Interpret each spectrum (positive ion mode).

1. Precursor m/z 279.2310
55.055 41 C4H7+
67.055 724 C5H7+
68.058 34
69.070 77 C5H9+
79.054 57 C6H7+
81.070 999 C6H9+
82.073 65
83.086 64 C6H11+
93.070 97 C7H9+
95.086 965 C7H11+
96.089 65
97.101 45 C7H13+
107.086 83 C8H11+
109.101 333 C8H13+
121.101 80 C9H13+
123.117 202 C9H15+
131.086 65 C10H11+
133.101 35
135.117 82 C10H15+
137.132 147 C10H17+
145.101 34
147.117 35
149.133 55 C11H17+
151.148 52 C11H19+
159.117 46
173.132 94
195.137 34
279.231 198 precursor
Call: The ion is C18H31O2+. Class: Fatty Acyls. Confidence 1.00. RT = 4.2 min

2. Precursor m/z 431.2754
81.070 32 C6H9+
95.085 41 C7H11+
107.085 31 C8H11+
109.101 28 C8H13+
119.086 35 C9H11+
121.101 35 C9H13+
133.086 13
133.101 27 C10H13+
134.027 16
135.117 13 C10H15+
145.101 42 C11H13+
147.117 28 C11H15+
149.132 36 C11H17+
157.101 12 C12H13+
159.117 47 C12H15+
161.132 26 C12H17+
173.133 13 C13H17+
187.149 12 C14H19+
199.148 16 C15H19+
337.254 14 C24H33O+ (loss of H7NaO4)
353.247 35
355.263 75
371.258 12
373.274 16
391.285 28
413.306 45
414.305 14
431.276 999 precursor
Call: [M+Na]+ of C24H40O5: cholic acid, CC(CCC(=O)O)C1CCC2C3C(O)CC4CC(O)CCC4(C)C3CC(O)C12C, or an isomer much like it. Class: Steroids and steroid derivatives. This ion alone may not settle the call. Confidence 0.93. RT = 4.1 min

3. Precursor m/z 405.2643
81.070 128 C6H9+
93.070 100 C7H9+
95.086 168 C7H11+
107.085 72 C8H11+
121.101 72 C9H13+
125.096 116 C8H13O+
145.101 113 C11H13+
157.101 153 C12H13+
159.117 119 C12H15+
169.101 65 C13H13+
173.132 63 C13H17+
185.132 66 C14H17+
209.132 67 C16H17+
227.143 127 C16H19O+
275.179 150 C21H23+
293.190 201 C21H25O+
311.200 72 C21H27O2+ (loss of C3H10O3)
323.237 63 C23H31O+ (loss of CH6O4)
333.221 568 C24H29O+ (loss of H8O4)
334.226 186
351.232 999 C24H31O2+ (loss of 3 H2O)
352.236 282
353.247 190
369.243 899 C24H33O3+ (loss of 2 H2O)
370.246 296
371.257 260
387.254 248 C24H35O4+ (loss of H2O)
405.262 393 precursor
Call: Ion C24H37O5+, likely [M+H]+ of C24H36O5; structure open. Class: Steroids and steroid derivatives. Confidence 0.80. RT = 4.1 min.
Chance of each structure for C24H36O5 [M+H]+: 7beta-hydroxy-3,12-dioxo-5beta-cholan-24-oate, CC(CCC(=O)O)C1CCC2C3C(O)CC4CC(=O)CCC4(C)C3CC(=O)C12C 12%; 3alpha,12alpha-Dihydroxy-6-oxo-5beta-chol-7-en-24-oic Acid, CC(CCC(=O)O)C1CCC2C3=CC(=O)C4CC(O)CCC4(C)C3CC(O)C21C 4%; not listed 84%

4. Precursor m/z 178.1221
58.066 214 C3H8N+
59.073 17
91.054 115 C7H7+ (loss of C4H9NO)
119.049 467 C8H7O+ (loss of C3H9N)
120.053 41
178.123 999 precursor
Call: The ion is C11H16NO+. Class: Benzene and substituted derivatives. Confidence 1.00. RT = 4.1 min.
Chance of each structure for C11H16NO [M]+: (3-formylphenyl)methyl-trimethylazanium, C[N+](C)(C)Cc1cccc(C=O)c1 34%; (2-formylphenyl)methyl-trimethylazanium, C[N+](C)(C)Cc1ccccc1C=O 27%; trimethyl(phenacyl)azanium, C[N+](C)(C)CC(=O)c1ccccc1 16%; (4-formylphenyl)methyl-trimethylazanium, C[N+](C)(C)Cc1ccc(C=O)cc1 4%; not listed 19%

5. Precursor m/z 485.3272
81.070 385 C6H9+
93.070 293 C7H9+
95.086 417 C7H11+
107.085 366 C8H11+
109.101 384 C8H13+
119.086 294 C9H11+
121.101 475 C9H13+
123.117 376
133.101 425 C10H13+
135.117 366 C10H15+
145.101 344 C11H13+
147.117 265 C11H15+
149.133 289 C11H17+
159.117 438 C12H15+
161.132 166 C12H17+
173.132 394 C13H17+
175.148 385 C13H19+
177.163 231 C13H21+
185.133 158
187.148 718 C14H19+
189.164 346 C14H21+
191.179 999 C14H23+
201.163 314 C15H21+
203.143 229 C14H19O+
203.179 290 C15H23+
205.159 579 C14H21O+
393.316 285
485.324 281 precursor
Call: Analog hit: Asiatic Acid | CC1CCC2(C(=O)O)CCC3(C)C(=CCC4C5(C)CC(O)C(O)C(C)(CO)C5CCC43C)C2C1C | [M+H-H2O]+ | delta +13.9793 | +O -H2. Ion formula C30H45O5+. The formula is firmer than the structure. RT = 4.2 min

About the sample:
Organism or sample type: Mus musculus
Acquired on: Q Exactive
Preparation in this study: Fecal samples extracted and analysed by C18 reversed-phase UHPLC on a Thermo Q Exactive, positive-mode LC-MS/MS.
Medium: high-fat diet
Time: before sleep disruption
Method: C18 RP UHPLC, Q Exactive, positive mode
Treatment: sleep disruption
Material: feces
Strain: C57BL/6N
Latitude and longitude as deposited: 42.06 N, 87.67 W
Dataset: ONR MouseStudy
MassIVE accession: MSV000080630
